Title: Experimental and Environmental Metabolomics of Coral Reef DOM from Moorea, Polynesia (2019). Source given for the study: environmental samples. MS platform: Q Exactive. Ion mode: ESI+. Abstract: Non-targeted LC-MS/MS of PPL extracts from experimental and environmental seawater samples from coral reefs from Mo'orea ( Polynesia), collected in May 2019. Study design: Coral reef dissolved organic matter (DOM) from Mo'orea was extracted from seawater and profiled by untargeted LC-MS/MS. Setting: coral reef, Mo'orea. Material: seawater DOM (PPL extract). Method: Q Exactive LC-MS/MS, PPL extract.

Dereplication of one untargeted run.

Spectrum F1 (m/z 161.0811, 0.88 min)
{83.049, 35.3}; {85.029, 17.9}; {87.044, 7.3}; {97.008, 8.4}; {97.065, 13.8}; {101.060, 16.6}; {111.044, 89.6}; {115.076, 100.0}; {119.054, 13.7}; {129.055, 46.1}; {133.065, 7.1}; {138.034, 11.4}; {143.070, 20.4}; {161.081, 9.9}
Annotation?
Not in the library, but it fragments like mesifurane (COC1=C(C)OC(C)C1=O) offset by +18.0106 = +H2O. Ion formula C7H13O4+. The scaffold is a hypothesis.
Peak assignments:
  83.049 = C5H7O+
  85.029 = C4H5O2+
  87.044 = C4H7O2+
  97.065 = C6H9O+
  101.060 = C5H9O2+
  111.044 = C6H7O2+
  115.076 = C6H11O2+
  143.070 = C7H11O3+
  161.081 = C7H13O4+ precursor

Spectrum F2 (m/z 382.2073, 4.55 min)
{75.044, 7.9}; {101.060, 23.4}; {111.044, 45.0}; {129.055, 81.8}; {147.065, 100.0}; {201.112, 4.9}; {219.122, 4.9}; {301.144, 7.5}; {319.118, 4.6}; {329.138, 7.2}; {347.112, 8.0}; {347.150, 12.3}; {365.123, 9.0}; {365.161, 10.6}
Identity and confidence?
C16H32NO9+; most likely C16H28O9 as [M+NH4]+. No structure assigned.
Peak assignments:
  75.044 = C3H7O2+
  101.060 = C5H9O2+
  111.044 = C6H7O2+
  201.112 = C10H17O4+
  219.122 = C10H19O5+

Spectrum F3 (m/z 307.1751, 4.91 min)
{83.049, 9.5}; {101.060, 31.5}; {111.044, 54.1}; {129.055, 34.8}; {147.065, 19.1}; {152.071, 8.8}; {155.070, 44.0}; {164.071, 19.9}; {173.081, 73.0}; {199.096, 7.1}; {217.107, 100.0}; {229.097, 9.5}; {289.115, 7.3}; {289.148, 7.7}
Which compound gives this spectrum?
C14H27O7+; most likely C14H26O7 as [M+H]+. No structure assigned. Likely class: Fatty Acyls.
Peak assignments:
  83.049 = C5H7O+
  101.060 = C5H9O2+
  111.044 = C6H7O2+
  155.070 = C8H11O3+
  173.081 = C8H13O4+
  217.107 = C10H17O5+

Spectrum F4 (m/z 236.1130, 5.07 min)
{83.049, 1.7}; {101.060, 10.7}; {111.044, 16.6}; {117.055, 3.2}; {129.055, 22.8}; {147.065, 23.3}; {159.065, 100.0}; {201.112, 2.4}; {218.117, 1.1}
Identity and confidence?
C9H18NO6+; most likely C9H14O6 as [M+NH4]+. No structure assigned.
Candidates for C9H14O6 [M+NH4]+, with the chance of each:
  triacetin, CC(=O)OCC(COC(C)=O)OC(C)=O: 0.24
  1,1-diacetyloxypropan-2-yl acetate, CC(=O)OC(C)C(OC(C)=O)OC(C)=O: 0.09
  6-(acetyloxymethoxy)-6-oxohexanoic acid, CC(=O)OCOC(=O)CCCCC(=O)O: 0.09
  3,3-diacetyloxypropyl acetate, CC(=O)OCCC(OC(C)=O)OC(C)=O: 0.05
  not listed: 0.53
Peak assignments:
  101.060 = C5H9O2+
  111.044 = C6H7O2+
  159.065 = C7H11O4+

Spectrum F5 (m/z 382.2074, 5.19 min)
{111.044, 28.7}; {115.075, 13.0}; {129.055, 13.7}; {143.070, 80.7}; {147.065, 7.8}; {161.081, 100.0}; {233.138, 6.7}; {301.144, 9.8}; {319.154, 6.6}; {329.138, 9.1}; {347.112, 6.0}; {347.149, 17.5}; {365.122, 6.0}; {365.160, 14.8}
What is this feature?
C16H32NO9+; most likely C16H28O9 as [M+NH4]+. No structure assigned.
Peak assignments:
  111.044 = C6H7O2+
  115.075 = C6H11O2+
  143.070 = C7H11O3+
  161.081 = C7H13O4+
  233.138 = C11H21O5+
